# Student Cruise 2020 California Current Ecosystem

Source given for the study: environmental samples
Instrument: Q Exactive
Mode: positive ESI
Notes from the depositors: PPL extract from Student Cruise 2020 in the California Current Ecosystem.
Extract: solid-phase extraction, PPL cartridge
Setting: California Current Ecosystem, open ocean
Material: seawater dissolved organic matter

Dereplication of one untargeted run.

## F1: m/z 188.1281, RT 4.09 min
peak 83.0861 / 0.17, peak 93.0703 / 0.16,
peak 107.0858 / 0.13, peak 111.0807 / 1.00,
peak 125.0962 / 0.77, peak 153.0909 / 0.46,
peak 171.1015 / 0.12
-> Ion formula C9H18NO3+; adduct and structure open. Class: Lactones. Confidence 1.00.
Peak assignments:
171.1015 C9H15O3+ loss of NH3
153.0909 C9H13O2+ loss of H2O + NH3
125.0962 C8H13O+ loss of CH5NO2
111.0807 C7H11O+ loss of C2H7NO2
107.0858 C8H11+ loss of CH7NO3
93.0703 C7H9+ loss of C2H9NO3
83.0861 C6H11+ loss of C3H7NO3

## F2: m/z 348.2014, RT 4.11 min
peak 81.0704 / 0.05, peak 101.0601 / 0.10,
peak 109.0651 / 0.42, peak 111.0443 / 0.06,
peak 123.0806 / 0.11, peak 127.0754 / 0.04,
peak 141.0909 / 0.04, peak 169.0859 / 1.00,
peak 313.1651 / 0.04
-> Ion C16H30NO7+, likely [M+NH4]+ of C16H26O7; structure open. Confidence 0.96.
Peak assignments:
313.1651 C16H25O6+ loss of H2O + NH3
169.0859 C9H13O3+ loss of C7H17NO4
111.0443 C6H7O2+
109.0651 C7H9O+
101.0601 C5H9O2+
81.0704 C6H9+

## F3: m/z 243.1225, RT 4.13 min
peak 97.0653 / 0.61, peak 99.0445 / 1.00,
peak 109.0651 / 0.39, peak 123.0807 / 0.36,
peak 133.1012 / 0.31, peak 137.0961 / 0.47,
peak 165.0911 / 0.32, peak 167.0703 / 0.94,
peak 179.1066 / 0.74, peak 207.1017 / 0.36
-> Ion formula C12H19O5+; adduct and structure open. Confidence 1.00.
Peak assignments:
207.1017 C12H15O3+ loss of 2 H2O
179.1066 C11H15O2+ loss of CH2O2 + H2O
167.0703 C9H11O3+ loss of C3H8O2
165.0911 C10H13O2+ loss of C2H6O3
109.0651 C7H9O+ loss of C5H10O4
99.0445 C5H7O2+ loss of C7H12O3
97.0653 C6H9O+ loss of C6H10O4

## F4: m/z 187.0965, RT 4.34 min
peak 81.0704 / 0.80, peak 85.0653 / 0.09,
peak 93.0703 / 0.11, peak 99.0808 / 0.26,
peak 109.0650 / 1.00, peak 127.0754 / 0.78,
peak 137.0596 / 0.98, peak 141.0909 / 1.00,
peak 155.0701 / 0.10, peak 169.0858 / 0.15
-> Ion formula C9H15O4+; adduct and structure open. Confidence 1.00.
Peak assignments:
169.0858 C9H13O3+ loss of H2O
155.0701 C8H11O3+ loss of CH4O
141.0909 C8H13O2+ loss of CH2O2
137.0596 C8H9O2+ loss of CH6O2
127.0754 C7H11O2+ loss of C2H4O2
109.0650 C7H9O+ loss of C2H6O3
99.0808 C6H11O+ loss of C3H4O3
93.0703 C7H9+ loss of C2H6O4
85.0653 C5H9O+ loss of C4H6O3
81.0704 C6H9+ loss of C3H6O4

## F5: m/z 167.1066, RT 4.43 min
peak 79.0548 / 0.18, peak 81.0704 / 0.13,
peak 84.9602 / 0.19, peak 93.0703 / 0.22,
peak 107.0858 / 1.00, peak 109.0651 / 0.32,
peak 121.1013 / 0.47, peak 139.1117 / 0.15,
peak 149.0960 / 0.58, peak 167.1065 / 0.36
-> Ion formula C10H15O2+; adduct and structure open. Confidence 1.00.
Peak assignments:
167.1065 precursor
149.0960 C10H13O+ loss of H2O
139.1117 C9H15O+ loss of CO
109.0651 C7H9O+ loss of C3H6O
107.0858 C8H11+ loss of C2H4O2
93.0703 C7H9+ loss of C3H6O2
81.0704 C6H9+ loss of C4H6O2
79.0548 C6H7+ loss of C4H8O2

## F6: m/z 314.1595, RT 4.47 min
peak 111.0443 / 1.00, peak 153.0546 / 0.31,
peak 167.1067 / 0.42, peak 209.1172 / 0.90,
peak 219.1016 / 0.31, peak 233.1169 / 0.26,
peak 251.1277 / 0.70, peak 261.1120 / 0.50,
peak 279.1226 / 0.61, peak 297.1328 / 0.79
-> Ion C15H24NO6+, likely [M+NH4]+ of C15H20O6; structure open. Confidence 0.98.
Peak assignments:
297.1328 C15H21O6+ loss of NH3
279.1226 C15H19O5+ loss of H2O + NH3
261.1120 C15H17O4+ loss of 2 H2O + NH3
251.1277 C14H19O4+ loss of CH5NO2
233.1169 C14H17O3+ loss of CH7NO3
219.1016 C13H15O3+ loss of C2H9NO3
209.1172 C12H17O3+ loss of C3H7NO3
167.1067 C10H15O2+ loss of C5H9NO4
153.0546 C8H9O3+ loss of C7H15NO3
111.0443 C6H7O2+

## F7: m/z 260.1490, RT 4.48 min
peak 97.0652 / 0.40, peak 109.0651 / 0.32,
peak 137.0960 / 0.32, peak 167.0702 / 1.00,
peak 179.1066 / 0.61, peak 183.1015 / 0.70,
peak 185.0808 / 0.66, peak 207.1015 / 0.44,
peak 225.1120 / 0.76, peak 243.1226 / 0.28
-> Ion formula C12H22NO5+; adduct and structure open. Confidence 1.00.
Peak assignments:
243.1226 C12H19O5+ loss of NH3
225.1120 C12H17O4+ loss of H2O + NH3
207.1015 C12H15O3+ loss of 2 H2O + NH3
185.0808 C9H13O4+ loss of C3H9NO
183.1015 C10H15O3+ loss of C2H7NO2
179.1066 C11H15O2+ loss of CH7NO3
167.0702 C9H11O3+ loss of C3H11NO2
109.0651 C7H9O+ loss of C5H13NO4
97.0652 C6H9O+ loss of C6H13NO4

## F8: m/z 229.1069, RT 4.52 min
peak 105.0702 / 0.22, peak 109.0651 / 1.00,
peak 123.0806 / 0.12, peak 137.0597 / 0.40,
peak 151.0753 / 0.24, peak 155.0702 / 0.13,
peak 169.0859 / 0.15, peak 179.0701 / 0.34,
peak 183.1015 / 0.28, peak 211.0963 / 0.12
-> Ion C11H17O5+, likely [M+H]+ of C11H16O5; structure open. Confidence 0.90.
Peak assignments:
211.0963 C11H15O4+ loss of H2O
183.1015 C10H15O3+ loss of CH2O2
179.0701 C10H11O3+ loss of CH6O2
169.0859 C9H13O3+ loss of C2H4O2
155.0702 C8H11O3+ loss of C3H6O2
151.0753 C9H11O2+ loss of C2H6O3
137.0597 C8H9O2+ loss of C3H8O3
109.0651 C7H9O+ loss of C4H8O4
105.0702 C8H9+ loss of C3H8O5

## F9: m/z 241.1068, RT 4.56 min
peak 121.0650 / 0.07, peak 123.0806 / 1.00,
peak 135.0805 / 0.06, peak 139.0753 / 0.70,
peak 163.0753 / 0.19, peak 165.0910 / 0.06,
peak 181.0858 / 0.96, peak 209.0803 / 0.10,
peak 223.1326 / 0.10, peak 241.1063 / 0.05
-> Ion C12H17O5+, likely [M+H]+ of C12H16O5; structure open. Confidence 0.82.
Peak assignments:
241.1063 precursor
209.0803 C11H13O4+ loss of CH4O
181.0858 C10H13O3+ loss of C2H4O2
165.0910 C10H13O2+ loss of C2H4O3
163.0753 C10H11O2+ loss of C2H6O3
139.0753 C8H11O2+ loss of C4H6O3
135.0805 C9H11O+ loss of C3H6O4
121.0650 C8H9O+ loss of C4H8O4

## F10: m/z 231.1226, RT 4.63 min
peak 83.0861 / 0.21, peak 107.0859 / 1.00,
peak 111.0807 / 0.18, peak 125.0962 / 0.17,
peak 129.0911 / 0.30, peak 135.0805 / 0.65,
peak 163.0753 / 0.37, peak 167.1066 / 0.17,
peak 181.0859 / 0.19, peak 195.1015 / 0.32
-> Ion formula C11H19O5+; adduct and structure open. Confidence 1.00.
Peak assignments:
195.1015 C11H15O3+ loss of 2 H2O
181.0859 C10H13O3+ loss of CH6O2
167.1066 C10H15O2+ loss of CH2O2 + H2O
163.0753 C10H11O2+ loss of CH8O3
135.0805 C9H11O+ loss of C2H8O4
129.0911 C7H13O2+ loss of C4H6O3
125.0962 C8H13O+ loss of C3H6O4
111.0807 C7H11O+ loss of C4H8O4
107.0859 C8H11+ loss of C3H8O5
83.0861 C6H11+ loss of C5H8O5

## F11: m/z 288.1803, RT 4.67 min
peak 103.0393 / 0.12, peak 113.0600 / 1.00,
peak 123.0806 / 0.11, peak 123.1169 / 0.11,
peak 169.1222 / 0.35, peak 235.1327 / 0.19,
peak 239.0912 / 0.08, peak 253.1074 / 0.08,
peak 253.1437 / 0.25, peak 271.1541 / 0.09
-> Ion formula C14H26NO5+; adduct and structure open. Confidence 1.00.
Peak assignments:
271.1541 C14H23O5+ loss of NH3
253.1437 C14H21O4+ loss of H2O + NH3
235.1327 C14H19O3+ loss of 2 H2O + NH3
169.1222 C10H17O2+ loss of C4H9NO3
123.1169 C9H15+ loss of C5H11NO5
113.0600 C6H9O2+ loss of C8H17NO3
103.0393 C4H7O3+ loss of C10H19NO2

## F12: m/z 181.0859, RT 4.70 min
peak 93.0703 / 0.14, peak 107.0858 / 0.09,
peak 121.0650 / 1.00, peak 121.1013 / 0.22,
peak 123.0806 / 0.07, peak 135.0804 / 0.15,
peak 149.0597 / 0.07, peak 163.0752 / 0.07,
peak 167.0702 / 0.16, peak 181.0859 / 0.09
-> Ion formula C10H13O3+; adduct and structure open. Confidence 1.00.
Peak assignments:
181.0859 precursor
167.0702 C9H11O3+ loss of CH2
163.0752 C10H11O2+ loss of H2O
149.0597 C9H9O2+ loss of CH4O
135.0804 C9H11O+ loss of CH2O2
121.0650 C8H9O+ loss of C2H4O2
107.0858 C8H11+ loss of C2H2O3
93.0703 C7H9+ loss of C3H4O3

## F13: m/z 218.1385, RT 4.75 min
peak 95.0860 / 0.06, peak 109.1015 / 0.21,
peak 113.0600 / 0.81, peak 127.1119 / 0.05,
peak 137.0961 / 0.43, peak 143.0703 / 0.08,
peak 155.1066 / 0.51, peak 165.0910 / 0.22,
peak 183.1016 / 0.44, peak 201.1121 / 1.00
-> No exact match. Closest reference: gamma-Octanolactone, CCCCC1CCC(=O)O1 ([M+NH4]+ 160.1332), shifted by +58.0055 (+C2H2O2). 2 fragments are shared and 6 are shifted. So [M+NH4]+ of C10H16O4. The formula is firmer than the structure.
Peak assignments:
201.1121 C10H17O4+ loss of NH3
183.1016 C10H15O3+ loss of H2O + NH3
165.0910 C10H13O2+ loss of 2 H2O + NH3
155.1066 C9H15O2+ loss of CH5NO2
143.0703 C7H11O3+ loss of C3H9NO
113.0600 C6H9O2+ loss of C4H11NO2

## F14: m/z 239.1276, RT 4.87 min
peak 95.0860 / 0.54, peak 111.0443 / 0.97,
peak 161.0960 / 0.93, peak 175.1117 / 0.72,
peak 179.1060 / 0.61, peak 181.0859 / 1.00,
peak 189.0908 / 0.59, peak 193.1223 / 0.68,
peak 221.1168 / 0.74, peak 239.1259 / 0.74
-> Unassigned.

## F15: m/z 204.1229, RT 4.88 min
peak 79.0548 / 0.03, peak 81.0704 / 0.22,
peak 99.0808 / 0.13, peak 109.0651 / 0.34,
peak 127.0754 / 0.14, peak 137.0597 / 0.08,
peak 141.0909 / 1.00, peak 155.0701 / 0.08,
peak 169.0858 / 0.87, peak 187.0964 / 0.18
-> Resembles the [M+NH4]+ spectrum of gamma-Octanolactone (CCCCC1CCC(=O)O1, m/z 160.1332); the precursor differs by +CO2. 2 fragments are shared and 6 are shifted. So [M+NH4]+ of C9H14O4. Probably a carboxyl group added; the site is not known. The scaffold is a hypothesis.
Peak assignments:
187.0964 C9H15O4+ loss of NH3
169.0858 C9H13O3+ loss of H2O + NH3
141.0909 C8H13O2+ loss of CH5NO2
127.0754 C7H11O2+ loss of C2H7NO2
81.0704 C6H9+ loss of C3H9NO4
79.0548 C6H7+ loss of C3H11NO4

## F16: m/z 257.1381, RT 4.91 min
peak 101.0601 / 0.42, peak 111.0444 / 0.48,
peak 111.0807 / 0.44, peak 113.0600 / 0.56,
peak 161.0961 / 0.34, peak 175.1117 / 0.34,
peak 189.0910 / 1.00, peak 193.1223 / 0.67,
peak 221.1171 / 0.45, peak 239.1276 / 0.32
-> Ion formula C13H21O5+; adduct and structure open. Confidence 0.99.
Peak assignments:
239.1276 C13H19O4+ loss of H2O
221.1171 C13H17O3+ loss of 2 H2O
193.1223 C12H17O2+ loss of CH2O2 + H2O
189.0910 C12H13O2+ loss of CH8O3
175.1117 C12H15O+ loss of CH6O4
161.0961 C11H13O+ loss of C2H8O4
113.0600 C6H9O2+ loss of C7H12O3
111.0807 C7H11O+ loss of C6H10O4
111.0444 C6H7O2+ loss of C7H14O3
101.0601 C5H9O2+ loss of C8H12O3

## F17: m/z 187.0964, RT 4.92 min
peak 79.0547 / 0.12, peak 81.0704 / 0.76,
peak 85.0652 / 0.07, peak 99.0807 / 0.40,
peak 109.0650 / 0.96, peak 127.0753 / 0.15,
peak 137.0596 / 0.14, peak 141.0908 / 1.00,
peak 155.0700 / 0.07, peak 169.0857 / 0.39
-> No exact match. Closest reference: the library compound, CC=CC(CC(=O)O)CC(=O)O ([M+H]+ 173.0808), shifted by +14.0157 (+CH2). (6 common, 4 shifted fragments) That gives C9H14O4 ([M+H]+). The link is tentative. May be an in-source fragment of F15.
Peak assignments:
169.0857 C9H13O3+ loss of H2O
155.0700 C8H11O3+ loss of CH4O
141.0908 C8H13O2+ loss of CH2O2
137.0596 C8H9O2+ loss of CH6O2
127.0753 C7H11O2+ loss of C2H4O2
109.0650 C7H9O+ loss of C2H6O3
99.0807 C6H11O+ loss of C3H4O3
85.0652 C5H9O+ loss of C4H6O3
81.0704 C6H9+ loss of C3H6O4
79.0547 C6H7+ loss of C3H8O4

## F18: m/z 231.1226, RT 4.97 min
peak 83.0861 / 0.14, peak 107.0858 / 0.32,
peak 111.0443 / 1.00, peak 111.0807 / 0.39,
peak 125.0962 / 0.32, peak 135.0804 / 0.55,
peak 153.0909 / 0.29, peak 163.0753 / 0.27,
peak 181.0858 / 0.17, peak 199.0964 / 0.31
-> Ion formula C11H19O5+; adduct and structure open. Confidence 1.00.
Peak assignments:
199.0964 C10H15O4+ loss of CH4O
181.0858 C10H13O3+ loss of CH6O2
163.0753 C10H11O2+ loss of CH8O3
153.0909 C9H13O2+ loss of C2H6O3
135.0804 C9H11O+ loss of C2H8O4
125.0962 C8H13O+ loss of C3H6O4
111.0807 C7H11O+ loss of C4H8O4
111.0443 C6H7O2+ loss of C5H12O3
107.0858 C8H11+ loss of C3H8O5
83.0861 C6H11+ loss of C5H8O5

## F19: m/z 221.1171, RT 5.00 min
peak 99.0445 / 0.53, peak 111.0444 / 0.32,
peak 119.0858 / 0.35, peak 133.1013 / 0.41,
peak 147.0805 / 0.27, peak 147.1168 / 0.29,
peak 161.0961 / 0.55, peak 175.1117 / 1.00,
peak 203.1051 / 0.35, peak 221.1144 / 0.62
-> Level 3: related to the [M+H-H2O]+ ion of artemisinin, CC1CCC2C(C)C(=O)OC3OC4(C)CCC1C32OO4, with -C2H4O (-44.0262 Da). 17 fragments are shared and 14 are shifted. That gives C13H17O3+. The formula is firmer than the structure.
Peak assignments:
175.1117 C12H15O+ loss of CH2O2
161.0961 C11H13O+ loss of C2H4O2
147.1168 C11H15+ loss of C2H2O3
147.0805 C10H11O+ loss of C3H6O2
119.0858 C9H11+ loss of C4H6O3
99.0445 C5H7O2+ loss of C8H10O

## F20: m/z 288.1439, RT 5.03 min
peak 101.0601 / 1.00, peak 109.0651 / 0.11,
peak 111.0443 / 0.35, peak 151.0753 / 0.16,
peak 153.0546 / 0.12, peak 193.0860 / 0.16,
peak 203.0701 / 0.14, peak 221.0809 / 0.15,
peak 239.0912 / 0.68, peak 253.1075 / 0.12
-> Ion formula C13H22NO6+; adduct and structure open. Confidence 1.00.
Peak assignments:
253.1075 C13H17O5+ loss of H2O + NH3
239.0912 C12H15O5+ loss of CH7NO
221.0809 C12H13O4+ loss of CH9NO2
203.0701 C12H11O3+ loss of CH11NO3
193.0860 C11H13O3+ loss of C2H9NO3
153.0546 C8H9O3+ loss of C5H13NO3
151.0753 C9H11O2+ loss of C4H11NO4
111.0443 C6H7O2+ loss of C7H15NO4
109.0651 C7H9O+ loss of C6H13NO5
101.0601 C5H9O2+ loss of C8H13NO4
